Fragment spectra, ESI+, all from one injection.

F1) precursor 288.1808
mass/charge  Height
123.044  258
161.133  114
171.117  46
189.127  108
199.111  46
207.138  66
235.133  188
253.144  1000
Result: Composition C14H26NO5+; not identified further. Elutes at 3.4 min.
Peak formulas, by exact mass: 123.044 = C7H7O2+ | 161.133 = C12H17+ | 171.117 = C13H15+ | 189.127 = C13H17O+ | 199.111 = C14H15O+ | 207.138 = C13H19O2+ | 235.133 = C14H19O3+ | 253.144 = C14H21O4+

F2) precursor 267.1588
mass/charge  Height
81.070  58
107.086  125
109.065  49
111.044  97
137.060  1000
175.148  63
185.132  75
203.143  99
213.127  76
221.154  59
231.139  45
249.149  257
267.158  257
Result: Composition C15H23O4+; not identified further. Elutes at 3.6 min.
Peak formulas, by exact mass: 81.070 = C6H9+ | 107.086 = C8H11+ | 109.065 = C7H9O+ | 111.044 = C6H7O2+ | 137.060 = C8H9O2+ | 175.148 = C13H19+ | 185.132 = C14H17+ | 203.143 = C14H19O+ | 213.127 = C15H17O+ | 221.154 = C14H21O2+ | 231.139 = C15H19O2+ | 249.149 = C15H21O3+ | 267.158 = C15H23O4+ precursor

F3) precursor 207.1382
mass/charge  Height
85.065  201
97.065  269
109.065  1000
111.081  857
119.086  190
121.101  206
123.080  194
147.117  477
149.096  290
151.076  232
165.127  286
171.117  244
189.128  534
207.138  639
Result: Composition C13H19O2+; not identified further. Elutes at 3.7 min.
Peak formulas, by exact mass: 85.065 = C5H9O+ | 97.065 = C6H9O+ | 109.065 = C7H9O+ | 111.081 = C7H11O+ | 119.086 = C9H11+ | 121.101 = C9H13+ | 123.080 = C8H11O+ | 147.117 = C11H15+ | 149.096 = C10H13O+ | 151.076 = C9H11O2+ | 165.127 = C11H17O+ | 171.117 = C13H15+ | 189.128 = C13H17O+ | 207.138 = C13H19O2+ precursor
Chance of each structure for C13H18O2 [M+H]+: 4-Oxo-b-ionone, CC(=O)C=CC1=C(C)C(=O)CCC1(C)C (0.06) | CC1=CCC2(O1)C(C)=CC(=O)CC2(C)C (0.04) | 3,5,5-trimethyl-4-[(E)-3-oxobut-1-enyl]cyclohex-3-en-1-one, CC(=O)C=CC1=C(C)CC(=O)CC1(C)C (0.04) | other (0.86)

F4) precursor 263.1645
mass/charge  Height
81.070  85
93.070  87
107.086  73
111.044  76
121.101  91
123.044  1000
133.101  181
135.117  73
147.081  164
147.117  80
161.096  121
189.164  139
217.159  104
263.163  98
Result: Composition C16H23O3+; not identified further. Elutes at 3.9 min.
Peak formulas, by exact mass: 81.070 = C6H9+ | 93.070 = C7H9+ | 107.086 = C8H11+ | 111.044 = C6H7O2+ | 121.101 = C9H13+ | 123.044 = C7H7O2+ | 133.101 = C10H13+ | 135.117 = C10H15+ | 147.081 = C10H11O+ | 147.117 = C11H15+ | 161.096 = C11H13O+ | 189.164 = C14H21+ | 217.159 = C15H21O+ | 263.163 = C16H23O3+ precursor

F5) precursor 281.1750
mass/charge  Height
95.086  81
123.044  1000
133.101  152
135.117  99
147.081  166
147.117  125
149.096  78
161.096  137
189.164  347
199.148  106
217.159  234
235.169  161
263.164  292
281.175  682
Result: Composition C16H25O4+; not identified further. Elutes at 3.9 min.
Peak formulas, by exact mass: 95.086 = C7H11+ | 123.044 = C7H7O2+ | 133.101 = C10H13+ | 135.117 = C10H15+ | 147.081 = C10H11O+ | 147.117 = C11H15+ | 149.096 = C10H13O+ | 161.096 = C11H13O+ | 189.164 = C14H21+ | 199.148 = C15H19+ | 217.159 = C15H21O+ | 235.169 = C15H23O2+ | 263.164 = C16H23O3+ | 281.175 = C16H25O4+ precursor

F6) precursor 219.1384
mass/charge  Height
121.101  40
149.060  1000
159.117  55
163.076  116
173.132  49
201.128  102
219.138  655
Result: Composition C14H19O2+; not identified further. Elutes at 3.9 min.
Peak formulas, by exact mass: 121.101 = C9H13+ | 149.060 = C9H9O2+ | 159.117 = C12H15+ | 163.076 = C10H11O2+ | 173.132 = C13H17+ | 201.128 = C14H17O+ | 219.138 = C14H19O2+ precursor

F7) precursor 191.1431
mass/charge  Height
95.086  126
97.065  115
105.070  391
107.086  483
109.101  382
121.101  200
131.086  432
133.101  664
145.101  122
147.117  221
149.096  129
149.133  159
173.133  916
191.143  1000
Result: Composition C13H19O+; not identified further. Elutes at 4.0 min.
Peak formulas, by exact mass: 95.086 = C7H11+ | 97.065 = C6H9O+ | 105.070 = C8H9+ | 107.086 = C8H11+ | 109.101 = C8H13+ | 121.101 = C9H13+ | 131.086 = C10H11+ | 133.101 = C10H13+ | 145.101 = C11H13+ | 147.117 = C11H15+ | 149.096 = C10H13O+ | 149.133 = C11H17+ | 173.133 = C13H17+ | 191.143 = C13H19O+ precursor

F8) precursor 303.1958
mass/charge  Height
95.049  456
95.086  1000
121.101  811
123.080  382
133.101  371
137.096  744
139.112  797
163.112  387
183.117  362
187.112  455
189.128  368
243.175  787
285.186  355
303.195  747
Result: Composition C19H27O3+; not identified further. Elutes at 4.0 min.
Peak formulas, by exact mass: 95.049 = C6H7O+ | 95.086 = C7H11+ | 121.101 = C9H13+ | 123.080 = C8H11O+ | 133.101 = C10H13+ | 137.096 = C9H13O+ | 139.112 = C9H15O+ | 163.112 = C11H15O+ | 183.117 = C14H15+ | 187.112 = C13H15O+ | 189.128 = C13H17O+ | 243.175 = C17H23O+ | 285.186 = C19H25O2+ | 303.195 = C19H27O3+ precursor

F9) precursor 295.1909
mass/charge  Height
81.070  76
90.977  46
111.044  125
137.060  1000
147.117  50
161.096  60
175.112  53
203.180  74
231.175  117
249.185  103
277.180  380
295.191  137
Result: Composition C17H27O4+; not identified further. Elutes at 4.1 min.
Peak formulas, by exact mass: 81.070 = C6H9+ | 111.044 = C6H7O2+ | 137.060 = C8H9O2+ | 147.117 = C11H15+ | 161.096 = C11H13O+ | 175.112 = C12H15O+ | 203.180 = C15H23+ | 231.175 = C16H23O+ | 249.185 = C16H25O2+ | 277.180 = C17H25O3+ | 295.191 = C17H27O4+ precursor

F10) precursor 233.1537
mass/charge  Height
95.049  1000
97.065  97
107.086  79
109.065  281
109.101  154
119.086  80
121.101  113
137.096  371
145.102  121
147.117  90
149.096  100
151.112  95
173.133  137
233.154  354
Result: Composition C15H21O2+; not identified further. Elutes at 4.1 min.
Peak formulas, by exact mass: 95.049 = C6H7O+ | 97.065 = C6H9O+ | 107.086 = C8H11+ | 109.065 = C7H9O+ | 109.101 = C8H13+ | 119.086 = C9H11+ | 121.101 = C9H13+ | 137.096 = C9H13O+ | 145.102 = C11H13+ | 147.117 = C11H15+ | 149.096 = C10H13O+ | 151.112 = C10H15O+ | 173.133 = C13H17+ | 233.154 = C15H21O2+ precursor

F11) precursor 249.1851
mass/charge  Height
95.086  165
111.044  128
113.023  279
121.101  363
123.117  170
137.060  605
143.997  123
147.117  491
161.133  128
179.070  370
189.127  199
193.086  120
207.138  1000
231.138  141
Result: Composition C16H25O2+; not identified further. Elutes at 4.1 min.
Peak formulas, by exact mass: 95.086 = C7H11+ | 111.044 = C6H7O2+ | 121.101 = C9H13+ | 123.117 = C9H15+ | 137.060 = C8H9O2+ | 147.117 = C11H15+ | 161.133 = C12H17+ | 189.127 = C13H17O+ | 207.138 = C13H19O2+

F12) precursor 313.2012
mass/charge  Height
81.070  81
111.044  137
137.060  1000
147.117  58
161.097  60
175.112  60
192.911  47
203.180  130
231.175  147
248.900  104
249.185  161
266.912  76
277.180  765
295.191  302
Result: Composition C17H29O5+; not identified further. Elutes at 4.1 min.
Peak formulas, by exact mass: 81.070 = C6H9+ | 111.044 = C6H7O2+ | 137.060 = C8H9O2+ | 147.117 = C11H15+ | 161.097 = C11H13O+ | 203.180 = C15H23+ | 231.175 = C16H23O+ | 249.185 = C16H25O2+ | 277.180 = C17H25O3+ | 295.191 = C17H27O4+

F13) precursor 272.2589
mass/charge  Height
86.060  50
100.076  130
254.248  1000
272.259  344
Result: C16H34NO2+; most likely C16H33NO2 as [M+H]+. No structure assigned. Elutes at 4.2 min.
Peak formulas, by exact mass: 86.060 = C4H8NO+ | 100.076 = C5H10NO+ | 254.248 = C16H32NO+ | 272.259 = C16H34NO2+ precursor
Chance of each structure for C16H33NO2 [M+H]+: CCCCCCCCCCCCN1CCOC(O)C1 (in silico) (0.11) | other (0.89)

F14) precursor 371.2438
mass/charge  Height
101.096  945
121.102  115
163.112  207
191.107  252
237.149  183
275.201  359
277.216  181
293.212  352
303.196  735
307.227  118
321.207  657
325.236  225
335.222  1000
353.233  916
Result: C20H35O6+; most likely C20H34O6 as [M+H]+. No structure assigned. Elutes at 4.3 min.
Peak formulas, by exact mass: 101.096 = C6H13O+ | 121.102 = C9H13+ | 163.112 = C11H15O+ | 191.107 = C12H15O2+ | 237.149 = C14H21O3+ | 275.201 = C18H27O2+ | 277.216 = C18H29O2+ | 293.212 = C18H29O3+ | 303.196 = C19H27O3+ | 307.227 = C19H31O3+ | 321.207 = C19H29O4+ | 325.236 = C19H33O4+ | 335.222 = C20H31O4+ | 353.233 = C20H33O5+

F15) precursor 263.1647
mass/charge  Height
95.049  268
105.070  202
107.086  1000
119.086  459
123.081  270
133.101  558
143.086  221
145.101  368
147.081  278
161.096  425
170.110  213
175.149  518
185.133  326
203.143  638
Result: Composition C16H23O3+; not identified further. Elutes at 4.4 min.
Peak formulas, by exact mass: 95.049 = C6H7O+ | 105.070 = C8H9+ | 107.086 = C8H11+ | 119.086 = C9H11+ | 123.081 = C8H11O+ | 133.101 = C10H13+ | 143.086 = C11H11+ | 145.101 = C11H13+ | 147.081 = C10H11O+ | 161.096 = C11H13O+ | 170.110 = C13H14+• | 175.149 = C13H19+ | 185.133 = C14H17+ | 203.143 = C14H19O+

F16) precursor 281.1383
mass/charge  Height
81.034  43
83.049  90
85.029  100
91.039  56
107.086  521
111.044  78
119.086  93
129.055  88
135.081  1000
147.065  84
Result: Composition C15H21O5+; not identified further. Elutes at 4.4 min.
Peak formulas, by exact mass: 81.034 = C5H5O+ | 83.049 = C5H7O+ | 85.029 = C4H5O2+ | 91.039 = C3H7O3+ | 107.086 = C8H11+ | 111.044 = C6H7O2+ | 119.086 = C9H11+ | 129.055 = C6H9O3+ | 135.081 = C9H11O+ | 147.065 = C6H11O4+
Chance of each structure for C15H22O6 [M+H-H2O]+: Cc1ccc(C2OC(CO)C(O)C(C(O)CO)O2)cc1C (0.09) | Cc1ccc(C2OCC(O)C(C(O)C(O)CO)O2)c(C)c1 (0.05) | other (0.86)

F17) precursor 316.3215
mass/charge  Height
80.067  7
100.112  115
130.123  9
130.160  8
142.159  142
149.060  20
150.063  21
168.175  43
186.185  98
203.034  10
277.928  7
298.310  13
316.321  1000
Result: C19H42NO2+; most likely C19H41NO2 as [M+H]+. No structure assigned. Elutes at 4.5 min.
Peak formulas, by exact mass: 100.112 = C6H14N+ | 130.123 = C7H16NO+ | 130.160 = C8H20N+ | 142.159 = C9H20N+ | 168.175 = C11H22N+ | 186.185 = C11H24NO+ | 298.310 = C19H40NO+ | 316.321 = C19H42NO2+ precursor
Chance of each structure for C19H41NO2 [M+H]+: 1-(dibutylamino)-3-octoxypropan-2-ol, CCCCCCCCOCC(O)CN(CCCC)CCCC (0.41) | other (0.59)

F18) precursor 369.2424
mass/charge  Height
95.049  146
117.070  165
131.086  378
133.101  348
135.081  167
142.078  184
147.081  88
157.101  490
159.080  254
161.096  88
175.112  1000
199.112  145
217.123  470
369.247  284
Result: Composition C24H33O3+; not identified further. Elutes at 4.6 min.
Peak formulas, by exact mass: 95.049 = C6H7O+ | 117.070 = C9H9+ | 131.086 = C10H11+ | 133.101 = C10H13+ | 135.081 = C9H11O+ | 142.078 = C11H10+• | 147.081 = C10H11O+ | 157.101 = C12H13+ | 159.080 = C11H11O+ | 161.096 = C11H13O+ | 175.112 = C12H15O+ | 199.112 = C14H15O+ | 217.123 = C14H17O2+ | 369.247 = C24H33O3+ precursor

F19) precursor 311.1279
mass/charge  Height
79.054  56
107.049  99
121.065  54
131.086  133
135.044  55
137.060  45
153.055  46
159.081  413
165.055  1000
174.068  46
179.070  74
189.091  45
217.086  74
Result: Composition C19H19O4+; not identified further. Elutes at 4.6 min.
Peak formulas, by exact mass: 79.054 = C6H7+ | 107.049 = C7H7O+ | 121.065 = C8H9O+ | 131.086 = C10H11+ | 135.044 = C8H7O2+ | 137.060 = C8H9O2+ | 153.055 = C8H9O3+ | 159.081 = C11H11O+ | 165.055 = C9H9O3+ | 179.070 = C10H11O3+ | 189.091 = C12H13O2+ | 217.086 = C13H13O3+

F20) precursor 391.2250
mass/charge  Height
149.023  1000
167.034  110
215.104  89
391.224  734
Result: Composition C24H32NaO3+; not identified further. This ion alone may not settle the call. Elutes at 4.7 min.
Peak formulas, by exact mass: 149.023 = C8H5O3+ | 215.104 = C12H16NaO2+ | 391.224 = C24H32NaO3+ precursor

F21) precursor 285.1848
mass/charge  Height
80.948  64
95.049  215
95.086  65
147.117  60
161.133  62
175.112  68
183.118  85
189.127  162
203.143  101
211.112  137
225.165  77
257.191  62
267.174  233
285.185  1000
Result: Composition C19H25O2+; not identified further. Elutes at 4.7 min.
Peak formulas, by exact mass: 95.049 = C6H7O+ | 95.086 = C7H11+ | 147.117 = C11H15+ | 161.133 = C12H17+ | 175.112 = C12H15O+ | 183.118 = C14H15+ | 189.127 = C13H17O+ | 203.143 = C14H19O+ | 211.112 = C15H15O+ | 257.191 = C18H25O+ | 267.174 = C19H23O+ | 285.185 = C19H25O2+ precursor

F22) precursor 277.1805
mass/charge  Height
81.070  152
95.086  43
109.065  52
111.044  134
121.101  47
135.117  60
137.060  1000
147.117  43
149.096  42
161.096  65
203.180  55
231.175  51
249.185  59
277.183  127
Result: Composition C17H25O3+; not identified further. Elutes at 4.7 min.
Peak formulas, by exact mass: 81.070 = C6H9+ | 95.086 = C7H11+ | 109.065 = C7H9O+ | 111.044 = C6H7O2+ | 121.101 = C9H13+ | 135.117 = C10H15+ | 137.060 = C8H9O2+ | 147.117 = C11H15+ | 149.096 = C10H13O+ | 161.096 = C11H13O+ | 203.180 = C15H23+ | 231.175 = C16H23O+ | 249.185 = C16H25O2+ | 277.183 = C17H25O3+ precursor

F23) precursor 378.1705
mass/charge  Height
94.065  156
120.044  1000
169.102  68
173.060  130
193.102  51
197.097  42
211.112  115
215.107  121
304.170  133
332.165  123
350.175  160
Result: C23H24NO4+; most likely C23H23NO4 as [M+H]+. No structure assigned. Elutes at 4.7 min.
Peak formulas, by exact mass: 94.065 = C6H8N+ | 120.044 = C7H6NO+ | 169.102 = C13H13+ | 173.060 = C11H9O2+ | 193.102 = C15H13+ | 197.097 = C14H13O+ | 211.112 = C15H15O+ | 215.107 = C14H15O2+ | 304.170 = C21H22NO+ | 332.165 = C22H22NO2+ | 350.175 = C22H24NO3+

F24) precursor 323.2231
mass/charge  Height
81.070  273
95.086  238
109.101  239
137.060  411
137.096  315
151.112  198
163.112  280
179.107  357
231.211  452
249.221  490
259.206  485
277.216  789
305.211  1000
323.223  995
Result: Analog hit: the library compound | CC(C(=O)O)=C1CCC2(C)CCC(O)C(C)C2C1=O | [M+H]+ | delta +56.0626 | +C4H8. That gives C19H30O4 ([M+H]+). The scaffold is a hypothesis. Elutes at 4.8 min.
Peak formulas, by exact mass: 81.070 = C6H9+ | 95.086 = C7H11+ | 109.101 = C8H13+ | 137.096 = C9H13O+ | 231.211 = C17H27+ | 249.221 = C17H29O+ | 259.206 = C18H27O+ | 277.216 = C18H29O2+ | 305.211 = C19H29O3+ | 323.223 = C19H31O4+ precursor

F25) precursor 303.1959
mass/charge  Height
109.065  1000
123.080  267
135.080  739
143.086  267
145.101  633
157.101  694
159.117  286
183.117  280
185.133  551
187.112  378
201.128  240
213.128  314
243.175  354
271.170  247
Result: Composition C19H27O3+; not identified further. Elutes at 4.8 min.
Peak formulas, by exact mass: 109.065 = C7H9O+ | 123.080 = C8H11O+ | 135.080 = C9H11O+ | 143.086 = C11H11+ | 145.101 = C11H13+ | 157.101 = C12H13+ | 159.117 = C12H15+ | 183.117 = C14H15+ | 185.133 = C14H17+ | 187.112 = C13H15O+ | 201.128 = C14H17O+ | 213.128 = C15H17O+ | 243.175 = C17H23O+ | 271.170 = C18H23O2+

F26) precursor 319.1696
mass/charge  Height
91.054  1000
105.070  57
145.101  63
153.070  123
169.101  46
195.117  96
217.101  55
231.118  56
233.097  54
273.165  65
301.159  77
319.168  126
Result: Composition C22H23O2+; not identified further. Elutes at 4.8 min.
Peak formulas, by exact mass: 91.054 = C7H7+ | 105.070 = C8H9+ | 145.101 = C11H13+ | 153.070 = C12H9+ | 169.101 = C13H13+ | 195.117 = C15H15+ | 217.101 = C17H13+ | 231.118 = C18H15+ | 233.097 = C17H13O+ | 273.165 = C21H21+ | 301.159 = C22H21O+ | 319.168 = C22H23O2+ precursor

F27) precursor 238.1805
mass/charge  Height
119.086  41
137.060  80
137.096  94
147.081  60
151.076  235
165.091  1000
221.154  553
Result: Composition C14H24NO2+; not identified further. Elutes at 4.9 min.
Peak formulas, by exact mass: 119.086 = C9H11+ | 137.060 = C8H9O2+ | 137.096 = C9H13O+ | 151.076 = C9H11O2+ | 165.091 = C10H13O2+ | 221.154 = C14H21O2+

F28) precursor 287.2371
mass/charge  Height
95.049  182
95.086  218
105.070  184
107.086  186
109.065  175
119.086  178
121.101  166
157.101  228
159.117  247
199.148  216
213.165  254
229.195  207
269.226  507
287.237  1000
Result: Composition C20H31O+; not identified further. Elutes at 4.9 min.
Peak formulas, by exact mass: 95.049 = C6H7O+ | 95.086 = C7H11+ | 105.070 = C8H9+ | 107.086 = C8H11+ | 109.065 = C7H9O+ | 119.086 = C9H11+ | 121.101 = C9H13+ | 157.101 = C12H13+ | 159.117 = C12H15+ | 199.148 = C15H19+ | 213.165 = C16H21+ | 229.195 = C17H25+ | 269.226 = C20H29+ | 287.237 = C20H31O+ precursor

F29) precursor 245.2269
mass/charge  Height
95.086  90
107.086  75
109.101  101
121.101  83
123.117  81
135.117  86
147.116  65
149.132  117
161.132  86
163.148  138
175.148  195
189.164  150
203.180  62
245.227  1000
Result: Composition C18H29+; not identified further. Elutes at 4.9 min.
Peak formulas, by exact mass: 95.086 = C7H11+ | 107.086 = C8H11+ | 109.101 = C8H13+ | 121.101 = C9H13+ | 123.117 = C9H15+ | 135.117 = C10H15+ | 147.116 = C11H15+ | 149.132 = C11H17+ | 161.132 = C12H17+ | 163.148 = C12H19+ | 175.148 = C13H19+ | 189.164 = C14H21+ | 203.180 = C15H23+ | 245.227 = C18H29+ precursor

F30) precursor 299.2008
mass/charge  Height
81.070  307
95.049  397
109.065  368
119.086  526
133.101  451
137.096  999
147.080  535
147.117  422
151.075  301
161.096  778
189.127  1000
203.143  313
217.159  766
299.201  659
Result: Composition C20H27O2+; not identified further. Elutes at 5.0 min.
Peak formulas, by exact mass: 81.070 = C6H9+ | 95.049 = C6H7O+ | 109.065 = C7H9O+ | 119.086 = C9H11+ | 133.101 = C10H13+ | 137.096 = C9H13O+ | 147.080 = C10H11O+ | 147.117 = C11H15+ | 151.075 = C9H11O2+ | 161.096 = C11H13O+ | 189.127 = C13H17O+ | 203.143 = C14H19O+ | 217.159 = C15H21O+ | 299.201 = C20H27O2+ precursor

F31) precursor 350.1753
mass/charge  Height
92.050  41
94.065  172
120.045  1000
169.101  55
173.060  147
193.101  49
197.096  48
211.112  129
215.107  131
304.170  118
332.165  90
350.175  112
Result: C22H24NO3+; most likely C22H23NO3 as [M+H]+. No structure assigned. Elutes at 5.0 min.
Peak formulas, by exact mass: 92.050 = C6H6N+ | 94.065 = C6H8N+ | 120.045 = C7H6NO+ | 169.101 = C13H13+ | 173.060 = C11H9O2+ | 193.101 = C15H13+ | 197.096 = C14H13O+ | 211.112 = C15H15O+ | 215.107 = C14H15O2+ | 304.170 = C21H22NO+ | 332.165 = C22H22NO2+ | 350.175 = C22H24NO3+ precursor

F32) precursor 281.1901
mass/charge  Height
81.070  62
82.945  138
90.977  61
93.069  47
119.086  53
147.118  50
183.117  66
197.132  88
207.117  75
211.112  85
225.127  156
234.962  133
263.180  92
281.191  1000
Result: Composition C20H25O+; not identified further. Elutes at 5.0 min.
Peak formulas, by exact mass: 81.070 = C6H9+ | 93.069 = C7H9+ | 119.086 = C9H11+ | 183.117 = C14H15+ | 197.132 = C15H17+ | 207.117 = C16H15+ | 211.112 = C15H15O+ | 225.127 = C16H17O+ | 263.180 = C20H23+ | 281.191 = C20H25O+ precursor

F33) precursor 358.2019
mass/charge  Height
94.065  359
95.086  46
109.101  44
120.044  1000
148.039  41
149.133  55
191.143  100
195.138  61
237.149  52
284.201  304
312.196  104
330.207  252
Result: Composition C21H28NO4+; not identified further. Elutes at 5.1 min.
Peak formulas, by exact mass: 94.065 = C6H8N+ | 95.086 = C7H11+ | 109.101 = C8H13+ | 120.044 = C7H6NO+ | 148.039 = C8H6NO2+ | 149.133 = C11H17+ | 191.143 = C13H19O+ | 195.138 = C12H19O2+ | 237.149 = C14H21O3+ | 284.201 = C19H26NO+ | 312.196 = C20H26NO2+ | 330.207 = C20H28NO3+

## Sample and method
Source given for the study: intertidal stromatolite eubacteria ensemble
Acquired on: Q Exactive
Preparation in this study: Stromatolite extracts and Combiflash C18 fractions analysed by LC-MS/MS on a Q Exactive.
This injection: setting: intertidal pool
Study: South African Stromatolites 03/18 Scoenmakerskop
